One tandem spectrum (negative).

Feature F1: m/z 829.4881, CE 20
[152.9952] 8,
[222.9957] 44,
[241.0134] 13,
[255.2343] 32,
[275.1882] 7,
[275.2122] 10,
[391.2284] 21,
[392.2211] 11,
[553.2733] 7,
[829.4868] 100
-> Main product ions: 391.2284 C26H31O3-, 255.2343 C16H31O2-. Lipid PI 34:4 (C43H75O13P, [M-H]-); chains and positions are not fixed. Confidence 0.90. Observed at 3.4 min.

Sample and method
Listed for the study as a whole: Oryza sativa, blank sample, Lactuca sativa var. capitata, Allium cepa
Instrument: Waters Xevo G2 Q-Tof
Run details: tissue: flower bud, flower; organism: Glehnia littoralis
Dataset: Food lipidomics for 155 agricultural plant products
